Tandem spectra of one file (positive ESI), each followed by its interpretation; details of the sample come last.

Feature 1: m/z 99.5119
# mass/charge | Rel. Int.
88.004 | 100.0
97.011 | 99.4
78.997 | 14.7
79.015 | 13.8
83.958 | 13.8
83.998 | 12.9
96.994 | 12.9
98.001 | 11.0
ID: No confident match or formula. RT 409 s.

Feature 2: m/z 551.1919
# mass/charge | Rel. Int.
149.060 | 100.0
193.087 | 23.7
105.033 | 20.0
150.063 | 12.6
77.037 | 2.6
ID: Composition C30H31O10+; not identified further. Likely class: Benzene and substituted derivatives. (p = 0.99). RT 319 s.
Peak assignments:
  m/z 193.087 C11H13O3+
  m/z 149.060 C9H9O2+
  m/z 105.033 C7H5O+

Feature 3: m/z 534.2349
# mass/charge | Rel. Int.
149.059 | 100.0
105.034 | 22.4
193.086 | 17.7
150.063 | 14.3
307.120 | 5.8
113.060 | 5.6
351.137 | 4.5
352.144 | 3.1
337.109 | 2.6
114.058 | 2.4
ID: Ion C27H36NO10+, likely [M+NH4]+ of C27H32O10; structure open. Likely class: Benzene and substituted derivatives. (p = 0.94). RT 304 s.
Structure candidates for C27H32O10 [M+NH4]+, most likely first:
  O=C(CCCC(=O)OCCOCCOC(=O)c1ccccc1)OCCOCCOC(=O)c1ccccc1 (in silico): 0.20
  something else: 0.80
Peak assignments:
  m/z 193.086 C11H13O3+
  m/z 149.059 C9H9O2+
  m/z 113.060 C6H9O2+
  m/z 105.034 C7H5O+

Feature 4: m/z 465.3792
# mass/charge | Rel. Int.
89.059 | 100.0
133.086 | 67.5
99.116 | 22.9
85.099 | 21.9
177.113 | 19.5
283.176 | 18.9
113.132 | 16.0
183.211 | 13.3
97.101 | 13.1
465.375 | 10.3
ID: Ion C25H53O7+, likely [M+H]+ of C25H52O7; structure open. Likely class: Organooxygen compounds. (p = 0.94). RT 363 s.
Structure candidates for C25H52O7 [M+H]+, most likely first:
  CCCCCCCCCCCCCOCCOCCOCCOCCOCCOCCO: 0.30
  CC(C)CCCCCCCCCCOCCOCCOCCOCCOCCOCCO: 0.05
  something else: 0.65
Peak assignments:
  m/z 465.375 C25H53O7+ (precursor)
  m/z 183.211 C13H27+
  m/z 113.132 C8H17+
  m/z 99.116 C7H15+
  m/z 97.101 C7H13+

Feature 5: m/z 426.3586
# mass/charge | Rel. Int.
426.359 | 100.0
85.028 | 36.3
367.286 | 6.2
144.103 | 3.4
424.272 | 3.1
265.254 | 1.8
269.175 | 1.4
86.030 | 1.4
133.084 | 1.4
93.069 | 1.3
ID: Lipid: CAR 18:1 (C25H47NO4, [M+H]+). Double-bond position and branching are not determined. RT 331 s.
Peak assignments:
  m/z 426.359 C25H48NO4+ (precursor)
  m/z 85.028 C4H5O2+

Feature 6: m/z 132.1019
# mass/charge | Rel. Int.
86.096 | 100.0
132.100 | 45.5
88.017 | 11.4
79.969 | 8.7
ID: Ion C6H14NO2+, likely [M+H]+ of C6H13NO2; structure open. Likely class: Carboxylic acids and derivatives. (p = 0.98). RT 309 s.
Structure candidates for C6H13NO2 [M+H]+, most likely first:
  Isoleucine, CCC(C)C(N)C(=O)O: 0.27
  Leucine, CC(C)CC(N)C(=O)O: 0.05
  something else: 0.68
Peak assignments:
  m/z 132.100 C6H14NO2+ (precursor)
  m/z 86.096 C5H12N+ loss of CH2O2

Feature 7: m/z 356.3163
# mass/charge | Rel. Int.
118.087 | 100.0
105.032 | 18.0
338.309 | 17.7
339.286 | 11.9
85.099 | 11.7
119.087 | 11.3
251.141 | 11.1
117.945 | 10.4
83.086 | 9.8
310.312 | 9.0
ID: Composition C21H42NO3+; not identified further. (p = 1.00). RT 412 s.
Peak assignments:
  m/z 118.087 C5H12NO2+

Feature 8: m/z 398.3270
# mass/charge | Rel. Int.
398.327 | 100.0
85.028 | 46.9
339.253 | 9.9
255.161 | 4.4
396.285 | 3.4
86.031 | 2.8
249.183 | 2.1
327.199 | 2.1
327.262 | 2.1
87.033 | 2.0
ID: Composition C23H44NO4+; not identified further. Likely class: Fatty Acyls. (p = 0.98). RT 296 s.
Peak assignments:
  m/z 398.327 C23H44NO4+ (precursor)
  m/z 339.253 C20H35O4+ loss of C3H9N
  m/z 85.028 C4H5O2+

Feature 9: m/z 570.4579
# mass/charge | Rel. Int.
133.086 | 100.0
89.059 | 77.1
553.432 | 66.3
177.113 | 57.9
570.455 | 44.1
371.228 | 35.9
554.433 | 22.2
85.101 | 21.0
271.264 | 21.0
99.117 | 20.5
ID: Ion C29H64NO9+, likely [M+NH4]+ of C29H60O9; structure open. Likely class: Organooxygen compounds. (p = 0.94). RT 359 s.
Structure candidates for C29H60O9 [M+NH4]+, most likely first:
  CCCCCCCCCCCCCOCCOCCOCCOCCOCCOCCOCCOCCO: 0.33
  CC(C)CCCCCCCCCCOCCOCCOCCOCCOCCOCCOCCOCCO: 0.07
  something else: 0.60
Peak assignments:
  m/z 570.455 C29H64NO9+ (precursor)
  m/z 553.432 C29H61O9+ loss of NH3
  m/z 371.228 C16H35O9+
  m/z 177.113 C8H17O4+
  m/z 133.086 C6H13O3+
  m/z 99.117 C7H15+
  m/z 89.059 C4H9O2+
  m/z 85.101 C6H13+

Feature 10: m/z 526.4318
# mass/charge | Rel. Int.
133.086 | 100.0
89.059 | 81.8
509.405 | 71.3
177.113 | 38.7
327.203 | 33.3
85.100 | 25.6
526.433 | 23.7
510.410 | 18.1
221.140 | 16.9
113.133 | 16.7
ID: Ion C27H60NO8+, likely [M+NH4]+ of C27H56O8; structure open. Likely class: Organooxygen compounds. (p = 0.95). RT 359 s.
Structure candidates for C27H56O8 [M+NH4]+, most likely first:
  CCCCCCCCCCCCCOCCOCCOCCOCCOCCOCCOCCO: 0.23
  CC(C)CCCCCCCCCCOCCOCCOCCOCCOCCOCCOCCO: 0.15
  something else: 0.62
Peak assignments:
  m/z 526.433 C27H60NO8+ (precursor)
  m/z 509.405 C27H57O8+ loss of NH3
  m/z 113.133 C8H17+
  m/z 85.100 C6H13+

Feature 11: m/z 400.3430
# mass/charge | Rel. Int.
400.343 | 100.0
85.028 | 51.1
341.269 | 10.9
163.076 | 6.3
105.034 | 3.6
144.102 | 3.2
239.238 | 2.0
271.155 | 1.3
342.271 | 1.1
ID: Lipid: CAR 16:0 (C23H45NO4, [M+H]+). RT 320 s.
Peak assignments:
  m/z 400.343 C23H46NO4+ (precursor)
  m/z 341.269 C20H37O4+ loss of C3H9N
  m/z 163.076 C10H11O2+
  m/z 144.102 C7H14NO2+
  m/z 105.034 C7H5O+
  m/z 85.028 C4H5O2+

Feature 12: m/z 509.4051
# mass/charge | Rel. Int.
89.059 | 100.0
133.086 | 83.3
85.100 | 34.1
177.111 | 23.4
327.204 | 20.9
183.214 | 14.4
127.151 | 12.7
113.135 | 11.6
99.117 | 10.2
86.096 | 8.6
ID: Ion C27H57O8+, likely [M+H]+ of C27H56O8; structure open. Likely class: Organooxygen compounds. (p = 0.94). RT 360 s.
Structure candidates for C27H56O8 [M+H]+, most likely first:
  CCCCCCCCCCCCCOCCOCCOCCOCCOCCOCCOCCO: 0.13
  CC(C)CCCCCCCCCCOCCOCCOCCOCCOCCOCCOCCO: 0.09
  something else: 0.78
Peak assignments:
  m/z 99.117 C7H15+
  m/z 85.100 C6H13+

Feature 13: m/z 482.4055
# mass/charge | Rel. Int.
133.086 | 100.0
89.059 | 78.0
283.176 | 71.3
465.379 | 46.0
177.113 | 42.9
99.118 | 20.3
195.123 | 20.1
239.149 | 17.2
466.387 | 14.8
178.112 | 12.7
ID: Ion C25H56NO7+, likely [M+NH4]+ of C25H52O7; structure open. Likely class: Organooxygen compounds. (p = 0.94). RT 371 s.
Structure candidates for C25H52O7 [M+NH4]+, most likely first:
  CCCCCCCCCCCCCOCCOCCOCCOCCOCCOCCO: 0.30
  CC(C)CCCCCCCCCCOCCOCCOCCOCCOCCOCCO: 0.12
  something else: 0.58
Peak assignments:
  m/z 465.379 C25H53O7+ loss of NH3
  m/z 283.176 C12H27O7+
  m/z 239.149 C10H23O6+
  m/z 195.123 C8H19O5+

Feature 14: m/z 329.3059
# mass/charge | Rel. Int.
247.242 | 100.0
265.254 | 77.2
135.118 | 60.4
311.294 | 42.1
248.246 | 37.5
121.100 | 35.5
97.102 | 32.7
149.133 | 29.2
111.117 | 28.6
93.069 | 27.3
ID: Ion C20H41O3+, likely [M+H]+ of C20H40O3; structure open. Likely class: Fatty Acyls. (p = 0.94). RT 431 s.
Structure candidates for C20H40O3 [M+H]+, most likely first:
  ethyl 12-hydroxyoctadecanoate, CCCCCCC(O)CCCCCCCCCCC(=O)OCC: 0.09
  ethyl 10-hydroxyoctadecanoate, CCCCCCCCC(O)CCCCCCCCC(=O)OCC: 0.07
  ethyl 9-hydroxyoctadecanoate, CCCCCCCCCC(O)CCCCCCCC(=O)OCC: 0.06
  something else: 0.78
Peak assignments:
  m/z 311.294 C20H39O2+ loss of H2O
  m/z 247.242 C18H31+ loss of C2H10O3
  m/z 149.133 C11H17+
  m/z 135.118 C10H15+
  m/z 121.100 C9H13+
  m/z 111.117 C8H15+
  m/z 97.102 C7H13+
  m/z 93.069 C7H9+

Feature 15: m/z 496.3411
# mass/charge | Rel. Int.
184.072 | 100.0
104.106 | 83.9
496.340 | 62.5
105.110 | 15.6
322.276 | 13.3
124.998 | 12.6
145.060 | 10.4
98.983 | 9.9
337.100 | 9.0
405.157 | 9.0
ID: lysophosphatidylcholine; LPC 16:0; C24H50NO7P; [M+H]+. RT 309 s.
Peak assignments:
  m/z 496.340 C24H51NO7P+ (precursor)
  m/z 184.072 C5H15NO4P+
  m/z 104.106 C5H14NO+
  m/z 98.983 H4O4P+

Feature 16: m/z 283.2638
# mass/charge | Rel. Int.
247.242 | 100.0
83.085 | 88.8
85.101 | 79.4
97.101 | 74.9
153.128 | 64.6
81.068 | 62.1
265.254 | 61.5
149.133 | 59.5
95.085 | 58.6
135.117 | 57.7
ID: Composition C18H35O2+; not identified further. (p = 1.00). RT 348 s.
Peak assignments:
  m/z 247.242 C18H31+ loss of 2 H2O
  m/z 153.128 C10H17O+
  m/z 149.133 C11H17+
  m/z 135.117 C10H15+
  m/z 97.101 C7H13+
  m/z 95.085 C7H11+
  m/z 85.101 C6H13+
  m/z 83.085 C6H11+

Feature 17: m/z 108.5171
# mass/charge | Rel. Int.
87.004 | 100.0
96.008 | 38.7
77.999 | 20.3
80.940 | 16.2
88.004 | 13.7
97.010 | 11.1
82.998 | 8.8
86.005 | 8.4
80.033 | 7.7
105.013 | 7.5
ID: Not annotated. RT 377 s.

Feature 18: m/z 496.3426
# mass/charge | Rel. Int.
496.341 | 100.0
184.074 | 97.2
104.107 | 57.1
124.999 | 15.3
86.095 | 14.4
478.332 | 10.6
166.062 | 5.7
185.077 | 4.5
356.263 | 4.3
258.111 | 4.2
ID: lysophosphatidylcholine; LPC 16:0; C24H50NO7P; [M+H]+. RT 306 s.
Peak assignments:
  m/z 496.341 C24H51NO7P+ (precursor)
  m/z 184.074 C5H15NO4P+
  m/z 166.062 C5H13NO3P+
  m/z 124.999 C2H6O4P+
  m/z 104.107 C5H14NO+

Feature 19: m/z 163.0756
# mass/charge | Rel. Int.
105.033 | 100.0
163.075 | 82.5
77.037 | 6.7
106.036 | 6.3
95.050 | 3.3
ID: Composition C10H11O2+; not identified further. (p = 1.00). RT 314 s.
Structure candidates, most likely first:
  Allyl benzoate, C=CCOC(=O)c1ccccc1 as [M+H]+: 0.21
  Benzoylacetone, CC(=O)CC(=O)c1ccccc1 as [M+H]+: 0.11
  3-hydroxypropyl benzoate, O=C(OCCCO)c1ccccc1 as [M+H-H2O]+: 0.06
  something else: 0.62
Peak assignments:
  m/z 163.075 C10H11O2+ (precursor)
  m/z 105.033 C7H5O+ loss of C3H6O

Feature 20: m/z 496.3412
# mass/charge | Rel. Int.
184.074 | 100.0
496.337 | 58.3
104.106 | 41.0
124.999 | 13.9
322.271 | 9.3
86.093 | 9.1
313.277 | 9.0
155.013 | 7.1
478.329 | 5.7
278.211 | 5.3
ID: lysophosphatidylcholine; LPC 16:0; C24H50NO7P; [M+H]+. RT 308 s.
Peak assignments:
  m/z 496.337 C24H51NO7P+ (precursor)
  m/z 478.329 C24H49NO6P+ loss of H2O
  m/z 184.074 C5H15NO4P+
  m/z 104.106 C5H14NO+

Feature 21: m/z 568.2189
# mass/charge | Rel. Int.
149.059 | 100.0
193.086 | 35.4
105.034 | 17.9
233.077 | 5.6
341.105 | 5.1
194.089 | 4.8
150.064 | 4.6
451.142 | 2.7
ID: Ion C30H34NO10+, likely [M+NH4]+ of C30H30O10; structure open. (p = 0.95). RT 319 s.
Structure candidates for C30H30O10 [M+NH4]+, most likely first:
  O=C(OCCOCCOC(=O)c1ccccc1C(=O)OCCOCCOC(=O)c1ccccc1)c1ccccc1 (in silico): 0.19
  something else: 0.81
Peak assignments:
  m/z 193.086 C11H13O3+
  m/z 149.059 C9H9O2+
  m/z 105.034 C7H5O+

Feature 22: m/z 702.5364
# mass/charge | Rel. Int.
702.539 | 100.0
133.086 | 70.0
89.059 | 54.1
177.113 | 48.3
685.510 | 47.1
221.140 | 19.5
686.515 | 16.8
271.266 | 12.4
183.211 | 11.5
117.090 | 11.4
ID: Composition C35H76NO12+; not identified further. Likely class: Organooxygen compounds. (p = 0.98). RT 364 s.
Peak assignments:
  m/z 702.539 C35H76NO12+ (precursor)
  m/z 685.510 C35H73O12+ loss of NH3
  m/z 221.140 C13H19NO2+•
  m/z 183.211 C13H27+
  m/z 177.113 C8H17O4+
  m/z 133.086 C6H13O3+
  m/z 117.090 C6H13O2+
  m/z 89.059 C4H9O2+

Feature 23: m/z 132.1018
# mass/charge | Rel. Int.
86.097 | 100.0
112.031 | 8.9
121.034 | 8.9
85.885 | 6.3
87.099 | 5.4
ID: Ion C6H14NO2+, likely [M+H]+ of C6H13NO2; structure open. Likely class: Carboxylic acids and derivatives. (p = 0.99). RT 302 s.
Structure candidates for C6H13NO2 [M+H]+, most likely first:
  Leucine, CC(C)CC(N)C(=O)O: 0.22
  Isoleucine, CCC(C)C(N)C(=O)O: 0.09
  something else: 0.69
Peak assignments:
  m/z 86.097 C5H12N+ loss of CH2O2

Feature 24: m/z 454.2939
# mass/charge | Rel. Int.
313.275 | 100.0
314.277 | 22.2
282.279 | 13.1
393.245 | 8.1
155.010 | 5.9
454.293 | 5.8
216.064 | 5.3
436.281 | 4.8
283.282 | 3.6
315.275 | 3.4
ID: [M+H]+ of LPE 16:0, C21H44NO7P (rule-based lipid annotation). RT 303 s.
Peak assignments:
  m/z 454.293 C21H45NO7P+ (precursor)
  m/z 436.281 C21H43NO6P+ loss of H2O
  m/z 282.279 C18H36NO+
  m/z 216.064 C5H15NO6P+
  m/z 155.010 C3H8O5P+

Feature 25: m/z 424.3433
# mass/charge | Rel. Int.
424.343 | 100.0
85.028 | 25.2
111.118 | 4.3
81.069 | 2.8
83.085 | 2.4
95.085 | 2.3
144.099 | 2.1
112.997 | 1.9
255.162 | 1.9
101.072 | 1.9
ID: Composition C25H46NO4+; not identified further. Likely class: Fatty Acyls. (p = 0.97). RT 306 s.
Peak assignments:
  m/z 424.343 C25H46NO4+ (precursor)
  m/z 95.085 C7H11+
  m/z 85.028 C4H5O2+
  m/z 83.085 C6H11+

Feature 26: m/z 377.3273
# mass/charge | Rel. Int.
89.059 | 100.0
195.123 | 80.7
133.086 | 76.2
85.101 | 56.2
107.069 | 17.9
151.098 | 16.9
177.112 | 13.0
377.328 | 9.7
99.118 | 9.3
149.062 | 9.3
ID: Ion C21H45O5+, likely [M+H]+ of C21H44O5; structure open. Likely class: Organooxygen compounds. (p = 0.98). RT 363 s.
Structure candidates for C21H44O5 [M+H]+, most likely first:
  2-[2-[2-(2-tridecoxyethoxy)ethoxy]ethoxy]ethanol, CCCCCCCCCCCCCOCCOCCOCCOCCO: 0.43
  2-[2-[2-[2-(11-methyldodecoxy)ethoxy]ethoxy]ethoxy]ethanol, CC(C)CCCCCCCCCCOCCOCCOCCOCCO: 0.05
  something else: 0.52
Peak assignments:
  m/z 377.328 C21H45O5+ (precursor)
  m/z 195.123 C8H19O5+
  m/z 107.069 C4H11O3+
  m/z 99.118 C7H15+
  m/z 85.101 C6H13+

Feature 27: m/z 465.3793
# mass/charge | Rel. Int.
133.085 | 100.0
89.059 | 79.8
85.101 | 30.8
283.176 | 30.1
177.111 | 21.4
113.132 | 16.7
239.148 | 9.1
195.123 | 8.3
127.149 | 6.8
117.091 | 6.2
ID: Ion C25H53O7+, likely [M+H]+ of C25H52O7; structure open. Likely class: Organooxygen compounds. (p = 0.96). RT 363 s.
Structure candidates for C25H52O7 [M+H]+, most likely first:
  CCCCCCCCCCCCCOCCOCCOCCOCCOCCOCCO: 0.30
  CC(C)CCCCCCCCCCOCCOCCOCCOCCOCCOCCO: 0.05
  something else: 0.65
Peak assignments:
  m/z 283.176 C12H27O7+
  m/z 239.148 C10H23O6+
  m/z 195.123 C8H19O5+
  m/z 127.149 C9H19+
  m/z 117.091 C6H13O2+
  m/z 113.132 C8H17+
  m/z 85.101 C6H13+

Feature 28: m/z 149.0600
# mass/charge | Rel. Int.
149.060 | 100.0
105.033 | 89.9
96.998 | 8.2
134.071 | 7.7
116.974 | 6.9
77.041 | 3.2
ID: Ion C9H9O2+, likely [M+H]+ of C9H8O2; structure open. (p = 0.98). RT 380 s.
Structure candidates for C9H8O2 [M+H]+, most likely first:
  Cinnamic acid, O=C(O)C=Cc1ccccc1: 0.48
  Vinyl benzoate, C=COC(=O)c1ccccc1: 0.10
  something else: 0.42
Peak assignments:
  m/z 149.060 C9H9O2+ (precursor)
  m/z 105.033 C7H5O+ loss of C2H4O

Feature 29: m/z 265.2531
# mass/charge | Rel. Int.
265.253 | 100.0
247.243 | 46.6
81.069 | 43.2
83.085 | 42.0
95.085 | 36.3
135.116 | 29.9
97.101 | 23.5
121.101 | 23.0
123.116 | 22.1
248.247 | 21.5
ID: Composition C18H33O+; not identified further. Likely class: Fatty Acyls. (p = 1.00). RT 349 s.
Peak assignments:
  m/z 265.253 C18H33O+ (precursor)
  m/z 247.243 C18H31+ loss of H2O
  m/z 123.116 C9H15+
  m/z 121.101 C9H13+
  m/z 97.101 C7H13+
  m/z 95.085 C7H11+
  m/z 83.085 C6H11+
  m/z 81.069 C6H9+

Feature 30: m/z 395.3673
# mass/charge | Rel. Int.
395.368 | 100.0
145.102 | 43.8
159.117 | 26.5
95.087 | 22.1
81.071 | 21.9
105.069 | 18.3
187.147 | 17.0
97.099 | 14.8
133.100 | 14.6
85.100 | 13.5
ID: Composition C29H47+; not identified further. Likely class: Steroids and steroid derivatives. (p = 0.93). RT 387 s.
Peak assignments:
  m/z 395.368 C29H47+ (precursor)
  m/z 187.147 C14H19+
  m/z 159.117 C12H15+
  m/z 145.102 C11H13+
  m/z 133.100 C10H13+
  m/z 105.069 C8H9+
  m/z 81.071 C6H9+

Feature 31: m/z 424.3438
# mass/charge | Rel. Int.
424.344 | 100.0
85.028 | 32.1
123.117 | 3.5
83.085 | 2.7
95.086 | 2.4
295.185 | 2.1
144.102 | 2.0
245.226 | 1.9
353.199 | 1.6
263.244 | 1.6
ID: Composition C25H46NO4+; not identified further. Likely class: Fatty Acyls. (p = 0.91). RT 307 s.
Peak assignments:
  m/z 424.344 C25H46NO4+ (precursor)
  m/z 245.226 C18H29+
  m/z 144.102 C7H14NO2+
  m/z 123.117 C9H15+
  m/z 95.086 C7H11+
  m/z 85.028 C4H5O2+
  m/z 83.085 C6H11+

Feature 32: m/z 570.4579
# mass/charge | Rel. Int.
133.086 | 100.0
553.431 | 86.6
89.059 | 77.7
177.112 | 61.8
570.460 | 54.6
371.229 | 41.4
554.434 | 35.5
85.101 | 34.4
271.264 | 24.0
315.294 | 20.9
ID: Ion C29H64NO9+, likely [M+NH4]+ of C29H60O9; structure open. Likely class: Organooxygen compounds. (p = 0.94). RT 358 s.
Structure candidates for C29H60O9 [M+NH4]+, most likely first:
  CCCCCCCCCCCCCOCCOCCOCCOCCOCCOCCOCCOCCO: 0.33
  CC(C)CCCCCCCCCCOCCOCCOCCOCCOCCOCCOCCOCCO: 0.07
  something else: 0.60
Peak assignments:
  m/z 570.460 C29H64NO9+ (precursor)
  m/z 553.431 C29H61O9+ loss of NH3
  m/z 177.112 C8H17O4+
  m/z 133.086 C6H13O3+
  m/z 89.059 C4H9O2+
  m/z 85.101 C6H13+

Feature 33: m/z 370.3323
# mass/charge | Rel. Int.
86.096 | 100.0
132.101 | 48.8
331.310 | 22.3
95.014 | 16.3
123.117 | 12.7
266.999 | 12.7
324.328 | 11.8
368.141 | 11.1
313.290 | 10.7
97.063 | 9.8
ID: Composition C22H44NO3+; not identified further. (p = 1.00). RT 428 s.
Peak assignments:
  m/z 132.101 C6H14NO2+
  m/z 123.117 C9H15+
  m/z 86.096 C5H12N+

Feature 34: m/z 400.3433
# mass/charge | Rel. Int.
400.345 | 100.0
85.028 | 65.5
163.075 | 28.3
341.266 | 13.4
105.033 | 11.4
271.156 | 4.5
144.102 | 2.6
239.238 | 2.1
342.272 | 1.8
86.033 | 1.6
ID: Lipid: CAR 16:0 (C23H45NO4, [M+H]+). RT 321 s.
Peak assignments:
  m/z 400.345 C23H46NO4+ (precursor)
  m/z 163.075 C10H11O2+
  m/z 105.033 C7H5O+
  m/z 85.028 C4H5O2+

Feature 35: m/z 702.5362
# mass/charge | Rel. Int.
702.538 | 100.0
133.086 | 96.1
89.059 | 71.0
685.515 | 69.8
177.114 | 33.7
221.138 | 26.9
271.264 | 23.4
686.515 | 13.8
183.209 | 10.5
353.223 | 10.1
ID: Composition C35H76NO12+; not identified further. Likely class: Organooxygen compounds. (p = 0.98). RT 366 s.
Peak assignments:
  m/z 702.538 C35H76NO12+ (precursor)
  m/z 221.138 C10H21O5+
  m/z 177.114 C11H15NO+•
  m/z 133.086 C6H13O3+
  m/z 89.059 C4H9O2+

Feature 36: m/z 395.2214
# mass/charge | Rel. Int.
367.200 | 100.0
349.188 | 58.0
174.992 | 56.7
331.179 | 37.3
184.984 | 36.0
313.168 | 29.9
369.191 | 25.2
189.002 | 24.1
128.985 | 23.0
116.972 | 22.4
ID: Unassigned. RT 428 s.

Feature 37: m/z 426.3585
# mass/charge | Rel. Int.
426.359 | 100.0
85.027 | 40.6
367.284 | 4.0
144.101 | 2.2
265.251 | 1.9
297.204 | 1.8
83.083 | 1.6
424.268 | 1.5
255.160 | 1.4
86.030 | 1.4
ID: Lipid: CAR 18:1 (C25H47NO4, [M+H]+). Double-bond position and branching are not determined. RT 329 s.
Peak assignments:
  m/z 426.359 C25H48NO4+ (precursor)
  m/z 367.284 C22H39O4+ loss of C3H9N
  m/z 144.101 C7H14NO2+
  m/z 85.027 C4H5O2+

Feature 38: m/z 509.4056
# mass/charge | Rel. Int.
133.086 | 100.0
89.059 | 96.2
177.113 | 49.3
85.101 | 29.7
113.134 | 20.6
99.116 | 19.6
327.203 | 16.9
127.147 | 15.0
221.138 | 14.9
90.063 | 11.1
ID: Ion C27H57O8+, likely [M+H]+ of C27H56O8; structure open. Likely class: Organooxygen compounds. (p = 0.95). RT 362 s.
Structure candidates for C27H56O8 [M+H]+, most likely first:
  CCCCCCCCCCCCCOCCOCCOCCOCCOCCOCCOCCO: 0.13
  CC(C)CCCCCCCCCCOCCOCCOCCOCCOCCOCCOCCO: 0.09
  something else: 0.78
Peak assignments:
  m/z 99.116 C7H15+
  m/z 85.101 C6H13+

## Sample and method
Source: Homo sapiens
Instrument: maXis
Material: stool
Extract: ethanol extraction
Recent antibiotic use: <1 month
Dataset: CMI - UVA Fecal Metabolomics 10.11.2018
